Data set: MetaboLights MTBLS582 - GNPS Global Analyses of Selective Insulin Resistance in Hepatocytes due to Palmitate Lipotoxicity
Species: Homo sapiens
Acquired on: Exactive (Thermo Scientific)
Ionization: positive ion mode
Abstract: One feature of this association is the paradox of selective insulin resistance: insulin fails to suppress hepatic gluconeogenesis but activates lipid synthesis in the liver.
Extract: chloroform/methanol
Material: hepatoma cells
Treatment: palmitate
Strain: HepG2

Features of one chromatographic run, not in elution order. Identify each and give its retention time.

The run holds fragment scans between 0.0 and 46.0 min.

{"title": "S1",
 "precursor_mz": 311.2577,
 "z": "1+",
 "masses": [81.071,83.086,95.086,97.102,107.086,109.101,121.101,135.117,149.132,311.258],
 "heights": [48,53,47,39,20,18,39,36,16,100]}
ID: Ion formula C19H35O3+; adduct and structure open. Class: Glycerolipids. (p = 1.00). It comes off at 18.9 min.
Peaks:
  311.258 precursor
  149.132 C11H17+
  135.117 C10H15+
  121.101 C9H13+
  109.101 C8H13+
  107.086 C8H11+
  97.102 C7H13+
  95.086 C7H11+
  83.086 C6H11+
  81.071 C6H9+

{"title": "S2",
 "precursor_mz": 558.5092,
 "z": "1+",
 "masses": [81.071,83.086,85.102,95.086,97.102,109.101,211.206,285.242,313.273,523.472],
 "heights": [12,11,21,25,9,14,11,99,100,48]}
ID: Fragments are those of a diacylglycerol. Mass fits DG 14:0_16:0, C33H64O5, as [M+NH4]+. It comes off at 21.0 min.
Peaks:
  211.206 C14H27O+
  109.101 C8H13+
  97.102 C7H13+
  95.086 C7H11+
  85.102 C6H13+
  83.086 C6H11+
  81.071 C6H9+

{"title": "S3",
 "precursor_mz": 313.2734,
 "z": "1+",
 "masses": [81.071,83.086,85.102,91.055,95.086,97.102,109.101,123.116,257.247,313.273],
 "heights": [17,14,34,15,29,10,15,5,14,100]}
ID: Ion formula C19H37O3+; adduct and structure open. May be an in-source fragment. (p = 1.00). It comes off at 20.6 min.
Peaks:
  313.273 precursor
  123.116 C9H15+
  109.101 C8H13+
  97.102 C7H13+
  95.086 C7H11+
  91.055 C7H7+
  85.102 C6H13+
  83.086 C6H11+
  81.071 C6H9+

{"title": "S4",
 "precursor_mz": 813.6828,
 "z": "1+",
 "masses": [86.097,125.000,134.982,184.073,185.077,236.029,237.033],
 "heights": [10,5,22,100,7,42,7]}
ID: Lipid: SM 42:2;O2 (C47H93N2O6P, [M+H]+). It comes off at 21.2 min.
Peaks:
  184.073 C5H15NO4P+
  125.000 C2H6O4P+
  86.097 C5H12N+

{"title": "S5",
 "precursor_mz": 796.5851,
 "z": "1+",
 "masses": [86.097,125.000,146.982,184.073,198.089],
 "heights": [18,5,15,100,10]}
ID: Best ion formula, uncertain: C45H83NO8P+. It comes off at 17.9 min.
Peaks:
  198.089 C10H14O4+•
  184.073 C5H15NO4P+
  125.000 C2H6O4P+
  86.097 C5H12N+

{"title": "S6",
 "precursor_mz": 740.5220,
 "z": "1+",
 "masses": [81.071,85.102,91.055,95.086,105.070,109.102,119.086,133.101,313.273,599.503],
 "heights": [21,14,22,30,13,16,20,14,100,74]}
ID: phosphatidylethanolamine; PE 36:4; C41H74NO8P; [M+H]+. It comes off at 17.7 min.
Peaks:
  133.101 C10H13+
  119.086 C9H11+
  109.102 C8H13+
  105.070 C8H9+
  95.086 C7H11+
  91.055 C7H7+
  85.102 C6H13+
  81.071 C6H9+

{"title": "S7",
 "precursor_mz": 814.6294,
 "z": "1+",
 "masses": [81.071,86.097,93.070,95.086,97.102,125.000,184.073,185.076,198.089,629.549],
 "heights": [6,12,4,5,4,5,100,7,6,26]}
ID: C46H89NO8P+; most likely C46H88NO8P as [M+H]+. No structure assigned. Class: Glycerophospholipids. (p = 0.93). It comes off at 18.0 min.
Peaks:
  198.089 C6H17NO4P+
  184.073 C5H15NO4P+
  125.000 C2H6O4P+
  95.086 C7H11+
  93.070 C7H9+
  86.097 C5H12N+
  81.071 C6H9+

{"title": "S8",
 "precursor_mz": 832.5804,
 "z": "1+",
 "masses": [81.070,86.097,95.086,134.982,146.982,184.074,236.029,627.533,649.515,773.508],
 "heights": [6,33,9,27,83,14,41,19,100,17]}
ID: C46H84NNaO8P+; most likely C46H84NO8P as [M+Na]+. No structure assigned. Class: Glycerophospholipids. (p = 0.92). It comes off at 18.1 min.
Peaks:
  627.533 C39H72NaO4+
  236.029 C5H12NNaO6P+
  146.982 C2H5NaO4P+
  134.982 CH5NaO4P+
  95.086 C7H11+
  86.097 C5H12N+
  81.070 C6H9+

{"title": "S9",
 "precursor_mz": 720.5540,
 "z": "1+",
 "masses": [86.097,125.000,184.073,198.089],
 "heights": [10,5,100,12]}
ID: Lipid: PC 31:0 (C39H78NO8P, [M+H]+). It comes off at 17.3 min.
Peaks:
  198.089 C6H17NO4P+
  184.073 C5H15NO4P+
  125.000 C2H6O4P+
  86.097 C5H12N+

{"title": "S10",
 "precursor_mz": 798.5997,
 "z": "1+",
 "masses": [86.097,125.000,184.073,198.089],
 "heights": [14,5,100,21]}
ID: Ion formula C45H85NO8P+; adduct and structure open. Class: Glycerophospholipids. (p = 1.00). It comes off at 18.5 min.
Peaks:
  198.089 C10H14O4+•
  184.073 C5H15NO4P+
  125.000 C2H6O4P+
  86.097 C5H12N+

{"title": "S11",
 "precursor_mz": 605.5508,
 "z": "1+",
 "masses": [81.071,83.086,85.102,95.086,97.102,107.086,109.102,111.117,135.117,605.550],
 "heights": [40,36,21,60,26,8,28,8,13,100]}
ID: C39H73O4+; most likely C39H74O5 as [M+H-H2O]+. No structure assigned. Class: Glycerolipids. (p = 0.92). It comes off at 18.6 min.
Peaks:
  605.550 precursor
  135.117 C10H15+
  111.117 C8H15+
  109.102 C8H13+
  107.086 C8H11+
  97.102 C7H13+
  95.086 C7H11+
  85.102 C6H13+
  83.086 C6H11+
  81.071 C6H9+

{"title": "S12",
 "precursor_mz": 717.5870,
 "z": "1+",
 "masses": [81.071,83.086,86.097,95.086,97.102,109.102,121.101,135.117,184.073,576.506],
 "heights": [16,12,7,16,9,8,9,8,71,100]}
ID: SM 35:1;O2, C40H81N2O6P, [M+H]+; sphingomyelin by its class-specific fragments. It comes off at 17.7 min.
Peaks:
  184.073 C5H15NO4P+
  135.117 C10H15+
  121.101 C9H13+
  109.102 C8H13+
  97.102 C7H13+
  95.086 C7H11+
  86.097 C5H12N+
  83.086 C6H11+
  81.071 C6H9+

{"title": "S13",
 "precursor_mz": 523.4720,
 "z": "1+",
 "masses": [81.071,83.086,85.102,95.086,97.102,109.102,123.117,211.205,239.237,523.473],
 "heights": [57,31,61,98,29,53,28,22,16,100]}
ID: Best ion formula, uncertain: C33H63O4+. (p = 0.66). It comes off at 21.0 min.
Peaks:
  523.473 precursor
  123.117 C9H15+
  109.102 C8H13+
  97.102 C7H13+
  95.086 C7H11+
  85.102 C6H13+
  83.086 C6H11+
  81.071 C6H9+

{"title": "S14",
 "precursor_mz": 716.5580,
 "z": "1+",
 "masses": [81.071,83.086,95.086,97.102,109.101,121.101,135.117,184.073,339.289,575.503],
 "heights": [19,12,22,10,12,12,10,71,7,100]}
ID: Lipid: PC O-32:2 (C40H78NO7P, [M+H]+). It comes off at 18.0 min.
Peaks:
  184.073 C5H15NO4P+
  135.117 C10H15+
  121.101 C9H13+
  109.101 C8H13+
  97.102 C7H13+
  95.086 C7H11+
  83.086 C6H11+
  81.071 C6H9+

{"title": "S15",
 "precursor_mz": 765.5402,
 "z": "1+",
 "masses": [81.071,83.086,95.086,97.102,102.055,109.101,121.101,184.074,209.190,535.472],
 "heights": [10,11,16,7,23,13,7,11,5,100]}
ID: Ion formula C42H79NaO8P+; adduct and structure open. Another ion of the same compound would help confirm this. (p = 0.93). It comes off at 18.4 min.
Peaks:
  535.472 C32H64NaO4+
  184.074 C9H12O4+•
  121.101 C9H13+
  109.101 C8H13+
  97.102 C7H13+
  95.086 C7H11+
  83.086 C6H11+
  81.071 C6H9+

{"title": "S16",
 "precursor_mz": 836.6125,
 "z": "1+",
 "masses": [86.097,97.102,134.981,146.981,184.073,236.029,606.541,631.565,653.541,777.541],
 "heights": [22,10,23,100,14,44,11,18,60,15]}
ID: C46H88NNaO8P+; most likely C46H88NO8P as [M+Na]+. No structure assigned. Class: Glycerophospholipids. (p = 0.91). It comes off at 21.2 min.
Peaks:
  631.565 C39H76NaO4+
  146.981 C2H5NaO4P+
  134.981 CH5NaO4P+
  97.102 C7H13+
  86.097 C5H12N+

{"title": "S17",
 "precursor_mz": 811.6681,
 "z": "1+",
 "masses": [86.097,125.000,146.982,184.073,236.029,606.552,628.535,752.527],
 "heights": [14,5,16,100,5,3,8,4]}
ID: Lipid SM 42:3;O2 (C47H91N2O6P, [M+H]+); chains and positions are not fixed. (p = 0.98). It comes off at 21.2 min.
Peaks:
  184.073 C5H15NO4P+
  125.000 C2H6O4P+
  86.097 C5H12N+

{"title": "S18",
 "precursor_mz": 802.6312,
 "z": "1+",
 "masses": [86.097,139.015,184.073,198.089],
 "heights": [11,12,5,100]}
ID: Ion formula C45H89NO8P+; adduct and structure open. Class: Glycerophospholipids. (p = 1.00). It comes off at 19.7 min.
Ranked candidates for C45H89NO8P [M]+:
  CCCCCCCCC=CCCCCCCCC(=O)OC(COC(=O)CCCCCCCCCCCCCCCCC)COP(=O)(OC)OCC[N+](C)(C)C (in silico): 0.11
  not listed: 0.89
Peaks:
  198.089 C6H17NO4P+
  139.015 C3H8O4P+
  86.097 C5H12N+

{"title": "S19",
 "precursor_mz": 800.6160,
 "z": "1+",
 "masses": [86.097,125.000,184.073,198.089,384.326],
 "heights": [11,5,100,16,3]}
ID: Ion formula C45H87NO8P+; adduct and structure open. Class: Glycerophospholipids. (p = 1.00). It comes off at 20.4 min.
Peaks:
  198.089 C6H17NO4P+
  184.073 C5H15NO4P+
  125.000 C2H6O4P+
  86.097 C5H12N+

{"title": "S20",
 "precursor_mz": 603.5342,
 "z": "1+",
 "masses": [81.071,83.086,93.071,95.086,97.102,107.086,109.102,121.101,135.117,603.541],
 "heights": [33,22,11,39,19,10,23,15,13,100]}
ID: Precursor ion composition C39H71O4+; no structure assigned. It comes off at 17.4 min.
Peaks:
  603.541 precursor
  135.117 C10H15+
  121.101 C9H13+
  109.102 C8H13+
  107.086 C8H11+
  97.102 C7H13+
  95.086 C7H11+
  93.071 C7H9+
  83.086 C6H11+
  81.071 C6H9+

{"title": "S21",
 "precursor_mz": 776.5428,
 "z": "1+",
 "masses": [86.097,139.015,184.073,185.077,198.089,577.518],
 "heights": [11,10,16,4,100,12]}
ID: Lipid PS 35:1 (C41H78NO10P, [M+H]+); chains and positions are not fixed. (p = 0.92). It comes off at 19.8 min.
Peaks:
  198.089 C6H17NO4P+
  184.073 C5H15NO4P+
  139.015 C3H8O4P+
  86.097 C5H12N+

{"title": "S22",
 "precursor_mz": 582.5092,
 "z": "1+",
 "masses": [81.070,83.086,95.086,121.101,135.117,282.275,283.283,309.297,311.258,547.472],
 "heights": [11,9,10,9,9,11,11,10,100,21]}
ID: Head-group and chain ions give diacylglycerol: DG 16:1_16:1, C35H64O5, [M+NH4]+. It comes off at 18.9 min.
Peaks:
  135.117 C10H15+
  121.101 C9H13+
  95.086 C7H11+
  83.086 C6H11+
  81.070 C6H9+

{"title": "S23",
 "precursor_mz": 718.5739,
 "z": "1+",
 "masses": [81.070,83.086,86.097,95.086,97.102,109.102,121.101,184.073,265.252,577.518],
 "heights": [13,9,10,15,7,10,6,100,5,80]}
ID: Lipid: PC O-32:1 (C40H80NO7P, [M+H]+). It comes off at 20.3 min.
Peaks:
  184.073 C5H15NO4P+
  121.101 C9H13+
  109.102 C8H13+
  97.102 C7H13+
  95.086 C7H11+
  86.097 C5H12N+
  83.086 C6H11+
  81.070 C6H9+

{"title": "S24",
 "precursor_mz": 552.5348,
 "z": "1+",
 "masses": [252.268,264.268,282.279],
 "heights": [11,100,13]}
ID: ceramide; Cer 18:1;O2/17:0; C35H69NO3; [M+H]+. It comes off at 20.7 min.

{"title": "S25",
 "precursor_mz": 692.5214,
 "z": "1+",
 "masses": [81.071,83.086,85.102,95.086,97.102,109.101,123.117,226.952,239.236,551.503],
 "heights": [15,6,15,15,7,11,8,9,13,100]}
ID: [M+H]+ of PE 32:0, C37H74NO8P (rule-based lipid annotation). It comes off at 19.9 min.
Peaks:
  123.117 C9H15+
  109.101 C8H13+
  97.102 C7H13+
  95.086 C7H11+
  85.102 C6H13+
  83.086 C6H11+
  81.071 C6H9+

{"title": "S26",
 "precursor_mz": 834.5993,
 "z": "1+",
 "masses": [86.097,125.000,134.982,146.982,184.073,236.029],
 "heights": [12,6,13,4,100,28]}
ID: Lipid PC 40:6 (C48H84NO8P, [M+H]+); chains and positions are not fixed. (p = 0.93). It comes off at 18.5 min.
Peaks:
  184.073 C5H15NO4P+
  125.000 C2H6O4P+
  86.097 C5H12N+

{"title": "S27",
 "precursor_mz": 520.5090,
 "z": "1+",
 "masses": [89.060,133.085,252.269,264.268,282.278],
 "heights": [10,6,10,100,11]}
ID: Lipid: Cer 18:1;O2/16:0 (C34H67NO3, [M+H-H2O]+). It comes off at 18.7 min.
Peaks:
  252.269 C17H34N+

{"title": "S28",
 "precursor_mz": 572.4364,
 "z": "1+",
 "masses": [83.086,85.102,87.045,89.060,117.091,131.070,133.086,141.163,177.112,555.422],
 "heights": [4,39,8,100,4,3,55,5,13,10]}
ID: C28H62NO10+; most likely C28H58O10 as [M+NH4]+. No structure assigned. Class: Organooxygen compounds. (p = 0.97). It comes off at 20.8 min.
Ranked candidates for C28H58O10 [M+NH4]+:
  CCCCCCCCCCOCCOCCOCCOCCOCCOCCOCCOCCOCCO: 0.41
  CC(C)CCCCCCCOCCOCCOCCOCCOCCOCCOCCOCCOCCO: 0.05
  not listed: 0.54
Peaks:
  177.112 C8H17O4+
  141.163 C10H21+
  133.086 C6H13O3+
  89.060 C4H9O2+
  87.045 C4H7O2+
  85.102 C6H13+

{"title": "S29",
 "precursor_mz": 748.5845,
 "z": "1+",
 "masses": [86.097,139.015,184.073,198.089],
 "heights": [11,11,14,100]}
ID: Ion formula C41H83NO8P+; adduct and structure open. Class: Glycerophospholipids. (p = 0.98). It comes off at 17.7 min.
Ranked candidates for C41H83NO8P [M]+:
  CCCCCCCCCCCCCCCC(=O)OCC(COP(=O)(OC)OCC[N+](C)(C)C)OC(=O)CCCCCCCCCCCCCCC: 0.30
  not listed: 0.70
Peaks:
  198.089 C6H17NO4P+
  184.073 C5H15NO4P+
  139.015 C3H8O4P+
  86.097 C5H12N+

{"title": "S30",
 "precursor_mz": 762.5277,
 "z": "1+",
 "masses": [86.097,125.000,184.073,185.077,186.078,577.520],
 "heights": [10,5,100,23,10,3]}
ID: C40H77NO10P+; most likely C40H76NO10P as [M+H]+. No structure assigned. Class: Glycerophospholipids. (p = 1.00). It comes off at 17.4 min.
Peaks:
  184.073 C5H15NO4P+
  125.000 C2H6O4P+
  86.097 C5H12N+
